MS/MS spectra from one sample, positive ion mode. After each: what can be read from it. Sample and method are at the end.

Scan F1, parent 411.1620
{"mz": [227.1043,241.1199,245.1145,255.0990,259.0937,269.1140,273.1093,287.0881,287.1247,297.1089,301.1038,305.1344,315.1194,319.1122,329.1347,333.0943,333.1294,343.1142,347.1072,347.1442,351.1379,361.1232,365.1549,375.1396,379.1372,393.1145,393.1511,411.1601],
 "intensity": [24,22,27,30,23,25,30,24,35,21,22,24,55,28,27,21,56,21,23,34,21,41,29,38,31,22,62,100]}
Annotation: Likely formula C20H26O9 ([M+H]+, ion C20H27O9+). Confidence 0.96. Retention time: 275 s.
Fragment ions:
m/z 227.1043 C15H15O2+
m/z 241.1199 C16H17O2+
m/z 245.1145 C15H17O3+
m/z 259.0937 C15H15O4+
m/z 269.1140 C17H17O3+
m/z 273.1093 C16H17O4+
m/z 287.1247 C17H19O4+
m/z 297.1089 C18H17O4+
m/z 301.1038 C17H17O5+
m/z 305.1344 C17H21O5+
m/z 315.1194 C18H19O5+
m/z 329.1347 C19H21O5+
m/z 333.0943 C17H17O7+
m/z 333.1294 C18H21O6+
m/z 343.1142 C19H19O6+
m/z 365.1549 C19H25O7+
m/z 375.1396 C20H23O7+
m/z 393.1511 C20H25O8+
m/z 411.1601 C20H27O9+ (precursor)

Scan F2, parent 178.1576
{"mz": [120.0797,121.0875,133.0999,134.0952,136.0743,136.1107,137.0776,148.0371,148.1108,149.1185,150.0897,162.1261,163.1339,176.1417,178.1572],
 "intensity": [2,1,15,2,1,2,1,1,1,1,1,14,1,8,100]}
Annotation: Likely formula C12H19N ([M+H]+, ion C12H20N+). Confidence 0.98. Retention time: 276 s.
Structure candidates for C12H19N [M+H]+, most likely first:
0.31 2,6-Diisopropylaniline, CC(C)c1cccc(C(C)C)c1N
0.69 none of these
Fragment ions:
m/z 120.0797 C8H10N+
m/z 133.0999 C10H13+
m/z 134.0952 C9H12N+
m/z 136.1107 C9H14N+
m/z 148.1108 C10H14N+
m/z 162.1261 C11H16N+
m/z 178.1572 C12H20N+ (precursor)

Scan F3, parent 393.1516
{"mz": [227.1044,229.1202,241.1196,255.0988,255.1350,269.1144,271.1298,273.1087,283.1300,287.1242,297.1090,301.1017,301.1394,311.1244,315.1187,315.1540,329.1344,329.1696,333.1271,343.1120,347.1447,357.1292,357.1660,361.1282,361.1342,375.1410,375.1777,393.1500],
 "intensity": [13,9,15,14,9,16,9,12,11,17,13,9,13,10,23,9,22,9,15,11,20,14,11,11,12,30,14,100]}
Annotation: Ion formula C20H25O8+; adduct and structure open. Confidence 1.00. Retention time: 279 s.
Fragment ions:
m/z 227.1044 C15H15O2+
m/z 229.1202 C15H17O2+
m/z 241.1196 C16H17O2+
m/z 255.0988 C16H15O3+
m/z 255.1350 C17H19O2+
m/z 269.1144 C17H17O3+
m/z 271.1298 C17H19O3+
m/z 273.1087 C16H17O4+
m/z 283.1300 C18H19O3+
m/z 287.1242 C17H19O4+
m/z 297.1090 C18H17O4+
m/z 311.1244 C19H19O4+
m/z 315.1187 C18H19O5+
m/z 329.1344 C19H21O5+
m/z 347.1447 C19H23O6+
m/z 357.1292 C20H21O6+
m/z 375.1410 C20H23O7+
m/z 393.1500 C20H25O8+ (precursor)

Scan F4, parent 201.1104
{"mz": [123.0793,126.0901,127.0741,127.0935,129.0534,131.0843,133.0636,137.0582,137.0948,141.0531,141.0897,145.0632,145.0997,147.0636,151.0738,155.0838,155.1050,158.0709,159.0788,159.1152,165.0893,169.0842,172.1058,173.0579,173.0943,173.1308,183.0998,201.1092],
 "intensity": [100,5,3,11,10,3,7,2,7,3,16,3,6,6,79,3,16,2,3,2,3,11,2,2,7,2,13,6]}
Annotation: Ion formula C10H17O4+; adduct and structure open. Confidence 0.99. Retention time: 279 s.
Fragment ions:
m/z 123.0793 C8H11O+
m/z 129.0534 C6H9O3+
m/z 133.0636 C9H9O+
m/z 137.0948 C9H13O+
m/z 141.0897 C8H13O2+
m/z 147.0636 C6H11O4+
m/z 151.0738 C9H11O2+
m/z 155.1050 C9H15O2+
m/z 169.0842 C9H13O3+
m/z 183.0998 C10H15O3+
m/z 201.1092 C10H17O4+ (precursor)

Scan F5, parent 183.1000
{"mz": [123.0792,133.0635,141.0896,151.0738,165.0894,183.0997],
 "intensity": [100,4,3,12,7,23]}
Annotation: Ion formula C10H15O3+; adduct and structure open. Confidence 1.00. Retention time: 282 s.
Fragment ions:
m/z 123.0792 C8H11O+
m/z 151.0738 C9H11O2+
m/z 165.0894 C10H13O2+
m/z 183.0997 C10H15O3+ (precursor)

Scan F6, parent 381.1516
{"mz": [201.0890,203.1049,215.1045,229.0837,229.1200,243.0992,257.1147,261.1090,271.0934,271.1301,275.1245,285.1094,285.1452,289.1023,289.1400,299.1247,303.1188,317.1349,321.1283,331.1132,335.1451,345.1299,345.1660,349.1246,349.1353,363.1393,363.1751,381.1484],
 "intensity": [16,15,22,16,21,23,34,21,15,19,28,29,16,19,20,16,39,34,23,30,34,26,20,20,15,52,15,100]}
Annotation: Ion formula C19H25O8+; adduct and structure open. Confidence 1.00. Retention time: 282 s.
Fragment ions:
m/z 201.0890 C13H13O2+
m/z 203.1049 C13H15O2+
m/z 215.1045 C14H15O2+
m/z 229.0837 C14H13O3+
m/z 229.1200 C15H17O2+
m/z 243.0992 C15H15O3+
m/z 257.1147 C16H17O3+
m/z 261.1090 C15H17O4+
m/z 271.0934 C16H15O4+
m/z 271.1301 C17H19O3+
m/z 275.1245 C16H19O4+
m/z 285.1094 C17H17O4+
m/z 285.1452 C18H21O3+
m/z 289.1400 C17H21O4+
m/z 299.1247 C18H19O4+
m/z 303.1188 C17H19O5+
m/z 317.1349 C18H21O5+
m/z 335.1451 C18H23O6+
m/z 345.1299 C19H21O6+
m/z 349.1246 C18H21O7+
m/z 363.1393 C19H23O7+
m/z 381.1484 C19H25O8+ (precursor)

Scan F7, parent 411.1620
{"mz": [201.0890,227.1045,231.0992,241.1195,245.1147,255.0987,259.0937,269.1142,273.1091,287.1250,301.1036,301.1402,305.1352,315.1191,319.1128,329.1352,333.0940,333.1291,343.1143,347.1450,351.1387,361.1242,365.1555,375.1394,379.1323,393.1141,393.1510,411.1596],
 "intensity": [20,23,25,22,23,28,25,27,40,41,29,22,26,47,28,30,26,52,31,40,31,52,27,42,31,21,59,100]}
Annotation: Likely formula C20H26O9 ([M+H]+, ion C20H27O9+). Confidence 0.95. Retention time: 282 s.
Fragment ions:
m/z 201.0890 C13H13O2+
m/z 227.1045 C15H15O2+
m/z 231.0992 C14H15O3+
m/z 241.1195 C16H17O2+
m/z 245.1147 C15H17O3+
m/z 259.0937 C15H15O4+
m/z 269.1142 C17H17O3+
m/z 273.1091 C16H17O4+
m/z 287.1250 C17H19O4+
m/z 301.1036 C17H17O5+
m/z 301.1402 C18H21O4+
m/z 305.1352 C17H21O5+
m/z 315.1191 C18H19O5+
m/z 329.1352 C19H21O5+
m/z 333.0940 C17H17O7+
m/z 333.1291 C18H21O6+
m/z 343.1143 C19H19O6+
m/z 347.1450 C19H23O6+
m/z 361.1242 C19H21O7+
m/z 365.1555 C19H25O7+
m/z 375.1394 C20H23O7+
m/z 393.1510 C20H25O8+
m/z 411.1596 C20H27O9+ (precursor)

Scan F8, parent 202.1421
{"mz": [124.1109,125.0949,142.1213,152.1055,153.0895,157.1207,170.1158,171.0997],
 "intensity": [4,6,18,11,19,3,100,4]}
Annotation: Ion formula C10H20NO3+; adduct and structure open. Confidence 1.00. Retention time: 283 s.
Fragment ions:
m/z 124.1109 C8H14N+
m/z 125.0949 C8H13O+
m/z 142.1213 C8H16NO+
m/z 152.1055 C9H14NO+
m/z 153.0895 C9H13O2+
m/z 170.1158 C9H16NO2+

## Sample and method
Listed for the study as a whole: Synechococcus, environmental samples
Acquired on: Orbitrap Fusion
Study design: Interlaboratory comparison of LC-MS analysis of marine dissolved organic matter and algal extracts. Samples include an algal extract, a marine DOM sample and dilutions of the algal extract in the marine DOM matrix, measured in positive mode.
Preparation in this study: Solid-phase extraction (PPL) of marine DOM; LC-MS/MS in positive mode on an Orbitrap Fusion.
This injection: material: algal extract diluted in marine DOM; method: positive mode MS2, Orbitrap Fusion
Dataset: DOM Interlab-LCMS 2021 - lab20
Keywords: DOM, Inter-Lab study
Accession: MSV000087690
